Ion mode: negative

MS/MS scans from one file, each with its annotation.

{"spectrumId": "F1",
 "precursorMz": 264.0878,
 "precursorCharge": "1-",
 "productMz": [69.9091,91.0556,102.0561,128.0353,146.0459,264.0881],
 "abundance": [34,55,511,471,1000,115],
 "ann": ["","C7H7-","C4H8NO2-","C5H6NO3-","C5H8NO4-","precursor"]}
Call: C13H15NO5, seen as [M-H]-; assigned to N-Phenylacetylglutamic acid, O=C(O)CCC(NC(=O)Cc1ccccc1)C(=O)O. Confidence 0.93.
Ranked candidates for C13H15NO5 [M-H]-: N-Phenylacetylglutamic acid, O=C(O)CCC(NC(=O)Cc1ccccc1)C(=O)O 0.93; something else 0.07

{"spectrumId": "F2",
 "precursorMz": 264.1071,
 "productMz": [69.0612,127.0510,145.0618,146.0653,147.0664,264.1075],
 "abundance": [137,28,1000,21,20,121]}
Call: Unassigned.

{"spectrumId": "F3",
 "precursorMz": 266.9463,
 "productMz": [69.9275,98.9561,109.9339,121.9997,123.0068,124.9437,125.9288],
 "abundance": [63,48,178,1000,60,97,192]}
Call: Unassigned.

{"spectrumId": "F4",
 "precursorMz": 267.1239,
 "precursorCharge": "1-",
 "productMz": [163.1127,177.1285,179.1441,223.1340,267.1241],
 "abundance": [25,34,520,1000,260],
 "ann": ["","","C12H19O-","C13H19O3-","precursor"]}
Call: C14H19O5-; most likely C14H20O5 as [M-H]-. No structure assigned. Confidence 0.95.
Ranked candidates for C14H20O5 [M-H]-: CCCCCc1oc(CCC(=O)O)c(C(=O)O)c1C 0.43; 2-(2-carboxyethyl)-4,5-dipropylfuran-3-carboxylic acid, CCCc1oc(CCC(=O)O)c(C(=O)O)c1CCC 0.04; something else 0.53

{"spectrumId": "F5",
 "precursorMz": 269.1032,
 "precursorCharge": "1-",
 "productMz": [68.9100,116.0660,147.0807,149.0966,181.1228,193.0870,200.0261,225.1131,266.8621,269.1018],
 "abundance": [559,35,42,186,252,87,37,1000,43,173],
 "ann": ["","","C10H11O-","C10H13O-","C11H17O2-","C11H13O3-","","C12H17O4-","","precursor"]}
Call: C13H17O6-; most likely C13H18O6 as [M-H]-. No structure assigned. Confidence 0.96.

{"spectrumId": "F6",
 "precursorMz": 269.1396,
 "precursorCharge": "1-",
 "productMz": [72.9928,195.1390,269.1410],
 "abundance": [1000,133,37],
 "ann": ["C2HO3-","C12H19O2-","precursor"]}
Call: C14H21O5-; most likely C14H22O5 as [M-H]-. No structure assigned. Confidence 0.99.
Ranked candidates for C14H22O5 [M-H]-: O=C(O)C(O)C(C(=O)O)C12CCCCC1CCCC2 0.25; something else 0.75

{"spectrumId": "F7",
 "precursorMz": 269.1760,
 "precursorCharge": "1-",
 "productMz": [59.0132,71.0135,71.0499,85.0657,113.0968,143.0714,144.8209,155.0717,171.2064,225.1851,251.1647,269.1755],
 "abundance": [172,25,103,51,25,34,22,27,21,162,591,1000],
 "ann": ["C2H3O2-","C3H3O2-","C4H7O-","C5H9O-","C7H13O-","C7H11O3-","","C8H11O3-","","C14H25O2-","C15H23O3-","precursor"]}
Call: C15H25O4-; most likely C15H26O4 as [M-H]-. No structure assigned. Confidence 0.96.

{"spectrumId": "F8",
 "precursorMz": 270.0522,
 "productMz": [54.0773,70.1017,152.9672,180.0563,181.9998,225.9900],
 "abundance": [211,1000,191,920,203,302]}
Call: Unknown.

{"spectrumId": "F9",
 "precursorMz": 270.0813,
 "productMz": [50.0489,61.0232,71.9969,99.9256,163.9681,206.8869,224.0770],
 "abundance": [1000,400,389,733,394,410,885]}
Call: No annotation.

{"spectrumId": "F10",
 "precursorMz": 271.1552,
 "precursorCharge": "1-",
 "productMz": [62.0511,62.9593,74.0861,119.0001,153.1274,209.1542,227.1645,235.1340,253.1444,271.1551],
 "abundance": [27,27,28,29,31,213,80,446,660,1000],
 "ann": ["","","","","C10H17O-","C13H21O2-","C13H23O3-","C14H19O3-","C14H21O4-","precursor"]}
Call: C14H23O5-; most likely C14H24O5 as [M-H]-. No structure assigned. Confidence 0.99.
Ranked candidates for C14H24O5 [M-H]-: O=C(O)CCCCCCCCCC(=O)CCC(=O)O (in silico) 0.12; 4-(4-methyl-5-oxohexyl)heptanedioic acid, CC(=O)C(C)CCCC(CCC(=O)O)CCC(=O)O 0.04; something else 0.84

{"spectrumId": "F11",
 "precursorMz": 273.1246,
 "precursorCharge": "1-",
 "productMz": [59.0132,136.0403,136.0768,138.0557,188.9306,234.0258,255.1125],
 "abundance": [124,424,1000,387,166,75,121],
 "ann": ["C2H3O2-","C7H6NO2-","C8H10NO-","C7H8NO2-","","",""]}
Call: The ion is C15H17N2O3-. Confidence 0.98.

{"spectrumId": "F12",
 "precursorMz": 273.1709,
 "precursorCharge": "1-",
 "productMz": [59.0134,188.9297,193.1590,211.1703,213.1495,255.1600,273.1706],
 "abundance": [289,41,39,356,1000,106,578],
 "ann": ["C2H3O2-","","","C13H23O2-","C12H21O3-","C14H23O4-","precursor"]}
Call: The ion is C14H25O5-. Confidence 1.00.
